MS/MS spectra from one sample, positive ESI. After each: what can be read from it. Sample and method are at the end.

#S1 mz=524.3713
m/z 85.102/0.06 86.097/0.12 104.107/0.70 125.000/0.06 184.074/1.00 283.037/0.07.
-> LPC 18:0, C26H54NO7P, [M+H]+; lysophosphatidylcholine by its class-specific fragments. Branching and the place of the chain on the backbone are not determined. RT = 7.8 min.
Annotated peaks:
  85.102: C6H13+
  86.097: C5H12N+
  104.107: C5H14NO+
  125.000: C2H6O4P+
  184.074: C5H15NO4P+

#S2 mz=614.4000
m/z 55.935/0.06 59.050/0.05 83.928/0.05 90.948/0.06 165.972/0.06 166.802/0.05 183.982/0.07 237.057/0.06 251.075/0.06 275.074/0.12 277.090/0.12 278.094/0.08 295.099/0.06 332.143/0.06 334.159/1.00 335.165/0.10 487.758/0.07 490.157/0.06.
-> No annotation. RT = 7.9 min

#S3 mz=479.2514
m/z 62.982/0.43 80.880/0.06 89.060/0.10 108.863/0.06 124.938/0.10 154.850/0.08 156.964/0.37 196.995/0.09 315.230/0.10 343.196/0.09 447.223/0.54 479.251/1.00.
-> Not annotated. RT = 7.9 min

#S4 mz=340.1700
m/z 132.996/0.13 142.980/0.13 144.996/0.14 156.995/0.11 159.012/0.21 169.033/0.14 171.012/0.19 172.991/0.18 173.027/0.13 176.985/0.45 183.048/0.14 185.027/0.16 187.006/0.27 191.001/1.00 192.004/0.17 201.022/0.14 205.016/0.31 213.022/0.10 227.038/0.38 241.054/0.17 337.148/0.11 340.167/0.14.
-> No annotation. RT = 7.9 min

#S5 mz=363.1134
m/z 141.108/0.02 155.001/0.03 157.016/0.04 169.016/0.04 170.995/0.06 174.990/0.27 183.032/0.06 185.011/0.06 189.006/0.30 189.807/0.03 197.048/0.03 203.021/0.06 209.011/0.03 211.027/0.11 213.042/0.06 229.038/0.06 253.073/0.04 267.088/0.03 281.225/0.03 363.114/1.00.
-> No confident match or formula. RT = 8.1 min

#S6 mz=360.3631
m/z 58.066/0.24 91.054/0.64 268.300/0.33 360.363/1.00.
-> [M]+ of C25H46N: Cetalkonium, CCCCCCCCCCCCCCCC[N+](C)(C)Cc1ccccc1, or an isomer much like it. Likely class: Benzene and substituted derivatives. (p = 0.97). RT = 8.1 min.
Possible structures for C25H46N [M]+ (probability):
  Cetalkonium, CCCCCCCCCCCCCCCC[N+](C)(C)Cc1ccccc1, p=97%
  something else, p=3%
Annotated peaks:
  58.066: C3H8N+
  91.054: C7H7+
  268.300: C18H38N+ loss of C7H8
  360.363: C25H46N+ precursor

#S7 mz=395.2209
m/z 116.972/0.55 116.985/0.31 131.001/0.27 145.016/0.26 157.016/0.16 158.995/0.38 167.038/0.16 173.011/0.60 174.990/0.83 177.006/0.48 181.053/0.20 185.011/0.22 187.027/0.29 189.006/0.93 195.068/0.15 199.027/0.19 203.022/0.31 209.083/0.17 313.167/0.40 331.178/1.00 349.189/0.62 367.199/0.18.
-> No confident match or formula. RT = 8.2 min

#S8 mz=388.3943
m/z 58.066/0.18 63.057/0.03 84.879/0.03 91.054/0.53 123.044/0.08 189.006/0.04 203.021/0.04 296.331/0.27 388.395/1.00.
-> [M]+ of C27H50N: N-Benzyldimethylstearyl ammonium, CCCCCCCCCCCCCCCCCC[N+](C)(C)Cc1ccccc1, or an isomer much like it. Likely class: Benzene and substituted derivatives. (p = 0.95). RT = 8.4 min.
Possible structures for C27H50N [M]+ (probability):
  N-Benzyldimethylstearyl ammonium, CCCCCCCCCCCCCCCCCC[N+](C)(C)Cc1ccccc1, p=95%
  something else, p=5%
Annotated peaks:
  58.066: C3H8N+
  91.054: C7H7+
  296.331: C20H42N+ loss of C7H8
  388.395: C27H50N+ precursor

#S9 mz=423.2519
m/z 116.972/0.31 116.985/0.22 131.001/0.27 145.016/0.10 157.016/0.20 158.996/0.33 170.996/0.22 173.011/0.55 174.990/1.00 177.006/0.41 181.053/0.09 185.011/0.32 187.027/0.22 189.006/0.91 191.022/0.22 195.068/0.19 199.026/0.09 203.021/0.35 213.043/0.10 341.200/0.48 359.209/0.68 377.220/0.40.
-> No annotation. RT = 8.8 min

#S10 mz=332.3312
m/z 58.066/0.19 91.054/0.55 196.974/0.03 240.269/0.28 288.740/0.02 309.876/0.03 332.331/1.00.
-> [M]+ of C23H42N: Benzyl-dimethyl-tetradecylammonium, CCCCCCCCCCCCCC[N+](C)(C)Cc1ccccc1, or an isomer much like it. Likely class: Benzene and substituted derivatives. (p = 0.95). RT = 9.0 min.
Possible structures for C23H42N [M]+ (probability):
  Benzyl-dimethyl-tetradecylammonium, CCCCCCCCCCCCCC[N+](C)(C)Cc1ccccc1, p=95%
  something else, p=5%
Annotated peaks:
  58.066: C3H8N+
  91.054: C7H7+
  240.269: C16H34N+ loss of C7H8
  332.331: C23H42N+ precursor

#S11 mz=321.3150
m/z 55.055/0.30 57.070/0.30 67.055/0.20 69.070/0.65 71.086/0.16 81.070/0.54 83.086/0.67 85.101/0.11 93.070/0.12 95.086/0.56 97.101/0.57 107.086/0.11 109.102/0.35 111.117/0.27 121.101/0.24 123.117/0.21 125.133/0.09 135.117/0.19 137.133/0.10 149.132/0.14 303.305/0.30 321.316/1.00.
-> Ion formula C22H41O+; adduct and structure open. (p = 1.00). RT = 9.0 min.
Annotated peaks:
  55.055: C4H7+
  57.070: C4H9+
  67.055: C5H7+
  69.070: C5H9+
  71.086: C5H11+
  81.070: C6H9+
  83.086: C6H11+
  85.101: C6H13+
  93.070: C7H9+
  95.086: C7H11+
  97.101: C7H13+
  107.086: C8H11+
  109.102: C8H13+
  111.117: C8H15+
  121.101: C9H13+
  123.117: C9H15+ loss of C13H26O
  125.133: C9H17+ loss of C13H24O
  135.117: C10H15+ loss of C12H26O
  137.133: C10H17+ loss of C12H24O
  149.132: C11H17+ loss of C11H24O
  303.305: C22H39+ loss of H2O
  321.316: C22H41O+ precursor

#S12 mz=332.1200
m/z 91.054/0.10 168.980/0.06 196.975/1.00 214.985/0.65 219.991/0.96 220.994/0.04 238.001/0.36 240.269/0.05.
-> Not annotated. RT = 9.0 min

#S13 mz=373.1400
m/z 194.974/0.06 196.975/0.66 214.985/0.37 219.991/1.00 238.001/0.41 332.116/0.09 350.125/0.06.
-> Unassigned. RT = 9.0 min

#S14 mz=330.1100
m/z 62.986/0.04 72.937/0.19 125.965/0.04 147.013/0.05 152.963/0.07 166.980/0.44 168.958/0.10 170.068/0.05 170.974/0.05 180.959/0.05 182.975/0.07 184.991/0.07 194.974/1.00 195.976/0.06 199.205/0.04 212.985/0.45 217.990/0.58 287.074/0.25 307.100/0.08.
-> No confident match or formula. RT = 9.1 min

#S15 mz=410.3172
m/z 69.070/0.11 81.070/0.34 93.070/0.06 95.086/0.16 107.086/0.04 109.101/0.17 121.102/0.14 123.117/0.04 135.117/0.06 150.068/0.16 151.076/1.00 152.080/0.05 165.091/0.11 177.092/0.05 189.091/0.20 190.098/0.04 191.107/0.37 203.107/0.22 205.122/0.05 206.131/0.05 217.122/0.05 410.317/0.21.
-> Precursor ion composition C28H42O2+; no structure assigned. RT = 9.1 min.
Annotated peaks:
  69.070: C5H9+
  81.070: C6H9+
  93.070: C7H9+
  95.086: C7H11+
  107.086: C8H11+
  109.101: C8H13+
  121.102: C9H13+
  123.117: C9H15+
  135.117: C10H15+
  150.068: C9H10O2+•
  151.076: C9H11O2+
  165.091: C10H13O2+
  177.092: C11H13O2+
  189.091: C12H13O2+
  191.107: C12H15O2+
  203.107: C13H15O2+
  205.122: C13H17O2+
  217.122: C14H17O2+ loss of C14H25
  410.317: C28H42O2+ precursor

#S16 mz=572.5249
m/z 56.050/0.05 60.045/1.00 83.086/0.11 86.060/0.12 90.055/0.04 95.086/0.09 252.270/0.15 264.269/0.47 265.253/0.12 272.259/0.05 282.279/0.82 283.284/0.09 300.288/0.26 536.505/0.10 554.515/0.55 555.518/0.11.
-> Ion C34H70NO5+, likely [M+H]+ of C34H69NO5; structure open. Likely class: Sphingolipids. (p = 0.99). RT = 9.2 min.
Annotated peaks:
  56.050: C3H6N+
  60.045: C2H6NO+
  83.086: C6H11+
  86.060: C4H8NO+
  90.055: C3H8NO2+
  95.086: C7H11+
  252.270: C17H34N+
  264.269: C18H34N+
  265.253: C18H33O+
  272.259: C16H34NO2+
  282.279: C18H36NO+
  536.505: C34H66NO3+ loss of 2 H2O
  554.515: C34H68NO4+ loss of H2O

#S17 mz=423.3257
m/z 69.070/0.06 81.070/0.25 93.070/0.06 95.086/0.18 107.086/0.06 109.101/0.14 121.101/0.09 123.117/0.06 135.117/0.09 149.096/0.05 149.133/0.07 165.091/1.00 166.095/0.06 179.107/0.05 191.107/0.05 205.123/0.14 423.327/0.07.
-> Ion formula C29H43O2+; adduct and structure open. Likely class: Prenol lipids. (p = 1.00). RT = 9.3 min.
Possible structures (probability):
  Vatiquinone, CC(C)=CCCC(C)=CCCC(C)=CCCC(C)(O)CCC1=C(C)C(=O)C(C)=C(C)C1=O as [M+H-H2O]+, p=30%
  CC(C)=CCCC(C)=CC=CC(C)=CCCC1(C)CCc2c(C)c(O)c(C)c(C)c2O1 as [M+H]+, p=10%
  something else, p=60%
Annotated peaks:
  69.070: C5H9+
  81.070: C6H9+
  93.070: C7H9+
  95.086: C7H11+
  107.086: C8H11+
  109.101: C8H13+
  121.101: C9H13+
  123.117: C9H15+
  135.117: C10H15+
  149.096: C10H13O+
  149.133: C11H17+
  165.091: C10H13O2+
  179.107: C11H15O2+
  191.107: C12H15O2+
  205.123: C13H17O2+
  423.327: C29H43O2+ precursor

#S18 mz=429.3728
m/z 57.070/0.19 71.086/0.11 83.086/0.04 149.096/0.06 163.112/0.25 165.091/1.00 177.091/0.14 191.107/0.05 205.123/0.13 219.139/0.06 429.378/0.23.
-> Ion formula C29H49O2+; adduct and structure open. Likely class: Prenol lipids. (p = 0.99). RT = 9.7 min.
Annotated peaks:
  57.070: C4H9+
  71.086: C5H11+
  83.086: C6H11+
  149.096: C10H13O+
  163.112: C11H15O+
  165.091: C10H13O2+
  177.091: C11H13O2+
  191.107: C12H15O2+
  205.123: C13H17O2+
  219.139: C14H19O2+
  429.378: C29H49O2+ precursor

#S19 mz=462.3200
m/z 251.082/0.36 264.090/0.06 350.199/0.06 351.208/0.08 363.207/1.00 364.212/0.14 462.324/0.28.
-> No annotation. RT = 9.8 min

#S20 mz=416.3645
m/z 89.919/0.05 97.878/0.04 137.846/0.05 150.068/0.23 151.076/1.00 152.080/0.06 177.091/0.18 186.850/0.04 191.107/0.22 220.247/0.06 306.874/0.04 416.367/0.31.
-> No confident match or formula. RT = 9.9 min

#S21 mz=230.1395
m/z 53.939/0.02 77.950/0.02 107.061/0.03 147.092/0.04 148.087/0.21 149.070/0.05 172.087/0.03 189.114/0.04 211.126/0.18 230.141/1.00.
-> Ion C12H16N5+, likely [M+H]+ of C12H15N5; structure open. Likely class: Diazines. (p = 0.95). RT = 11.7 min.
Possible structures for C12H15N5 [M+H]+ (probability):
  Cc1cc(Nc2cc(C)nc(C)n2)nc(C)n1, p=19%
  Cc1cc(Nc2nc(C)cc(C)n2)nc(C)n1 (in silico), p=6%
  Cc1cc(C)nc(Nc2nc(C)cc(C)n2)n1, p=5%
  Cc1cc(C)nc(Cc2nc(C)nc(C)n2)n1, p=3%
  something else, p=67%
Annotated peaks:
  107.061: C6H7N2+ loss of C6H9N3
  147.092: C9H11N2+ loss of C3H5N3
  148.087: C8H10N3+ loss of C4H6N2
  149.070: C6H7N5+•
  172.087: C10H10N3+ loss of C2H6N2
  189.114: C10H13N4+ loss of C2H3N
  230.141: C12H16N5+ precursor

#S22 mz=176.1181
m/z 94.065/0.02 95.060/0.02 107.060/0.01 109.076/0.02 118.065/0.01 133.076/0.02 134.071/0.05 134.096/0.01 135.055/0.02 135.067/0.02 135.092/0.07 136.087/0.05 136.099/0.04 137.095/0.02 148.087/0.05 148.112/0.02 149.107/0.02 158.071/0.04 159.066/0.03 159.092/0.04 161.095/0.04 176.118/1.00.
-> Ion formula C10H14N3+; adduct and structure open. (p = 0.99). RT = 11.8 min.
Annotated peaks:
  94.065: C6H8N+ loss of C4H6N2
  95.060: C5H7N2+ loss of C5H7N
  107.060: C6H7N2+ loss of C4H7N
  109.076: C6H9N2+ loss of C4H5N
  118.065: C8H8N+ loss of C2H6N2
  133.076: C8H9N2+ loss of C2H5N
  134.071: C7H8N3+ loss of C3H6
  134.096: C9H12N+ loss of CH2N2
  135.092: C8H11N2+ loss of C2H3N
  136.087: C7H10N3+ loss of C3H4
  136.099: C8H12N2+•
  137.095: C7H11N3+•
  148.087: C8H10N3+ loss of C2H4
  149.107: C9H13N2+ loss of HCN
  159.092: C10H11N2+ loss of NH3
  161.095: C9H11N3+•
  176.118: C10H14N3+ precursor

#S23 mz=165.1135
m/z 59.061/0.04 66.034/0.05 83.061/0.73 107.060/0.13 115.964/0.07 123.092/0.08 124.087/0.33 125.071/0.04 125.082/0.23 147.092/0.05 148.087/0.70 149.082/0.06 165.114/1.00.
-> Ion formula C8H13N4+; adduct and structure open. (p = 1.00). RT = 11.8 min.
Annotated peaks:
  59.061: C2H7N2+ loss of C6H6N2
  66.034: C4H4N+ loss of C4H9N3
  83.061: C4H7N2+ loss of C4H6N2
  107.060: C6H7N2+ loss of C2H6N2
  123.092: C7H11N2+ loss of CH2N2
  124.087: C6H10N3+ loss of C2H3N
  125.082: C5H9N4+ loss of C3H4
  148.087: C8H10N3+ loss of NH3
  149.082: C7H9N4+ loss of CH4
  165.114: C8H13N4+ precursor

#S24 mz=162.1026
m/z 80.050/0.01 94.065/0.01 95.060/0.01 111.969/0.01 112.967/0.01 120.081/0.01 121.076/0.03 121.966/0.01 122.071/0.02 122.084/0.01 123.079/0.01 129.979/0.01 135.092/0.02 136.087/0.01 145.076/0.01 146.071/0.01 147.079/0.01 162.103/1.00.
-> Ion formula C9H12N3+; adduct and structure open. (p = 0.96). RT = 11.8 min.
Annotated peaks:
  80.050: C5H6N+ loss of C4H6N2
  94.065: C6H8N+ loss of C3H4N2
  95.060: C5H7N2+ loss of C4H5N
  120.081: C8H10N+ loss of CH2N2
  121.076: C7H9N2+ loss of C2H3N
  122.071: C6H8N3+ loss of C3H4
  122.084: C7H10N2+•
  123.079: C6H9N3+•
  135.092: C8H11N2+ loss of HCN
  136.087: C7H10N3+ loss of C2H2
  145.076: C9H9N2+ loss of NH3
  146.071: C8H8N3+ loss of CH4
  147.079: C8H9N3+•
  162.103: C9H12N3+ precursor

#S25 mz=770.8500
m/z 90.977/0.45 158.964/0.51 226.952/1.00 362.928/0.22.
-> Not annotated. RT = 11.8 min

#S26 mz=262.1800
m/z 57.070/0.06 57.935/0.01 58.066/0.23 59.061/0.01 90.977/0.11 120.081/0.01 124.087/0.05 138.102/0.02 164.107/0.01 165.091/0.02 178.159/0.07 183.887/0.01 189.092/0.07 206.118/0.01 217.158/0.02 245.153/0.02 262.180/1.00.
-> Ion formula C16H24NO2+; adduct and structure open. (p = 1.00). RT = 11.8 min.
Annotated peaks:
  57.070: C4H9+
  58.066: C3H8N+
  120.081: C8H10N+ loss of C8H14O2
  164.107: C10H14NO+ loss of C6H10O
  165.091: C10H13O2+ loss of C6H11N
  178.159: C12H20N+ loss of C4H4O2
  189.092: C12H13O2+ loss of C4H11N
  206.118: C12H16NO2+ loss of C4H8
  245.153: C16H21O2+ loss of NH3
  262.180: C16H24NO2+ precursor

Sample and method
Species: Mus musculus
Instrument: Q Exactive
Preparation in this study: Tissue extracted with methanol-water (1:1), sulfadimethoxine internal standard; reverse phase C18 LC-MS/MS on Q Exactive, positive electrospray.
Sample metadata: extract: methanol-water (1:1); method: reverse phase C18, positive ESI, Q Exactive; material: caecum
Dataset: ABX 3D Mouse Plates 1-16
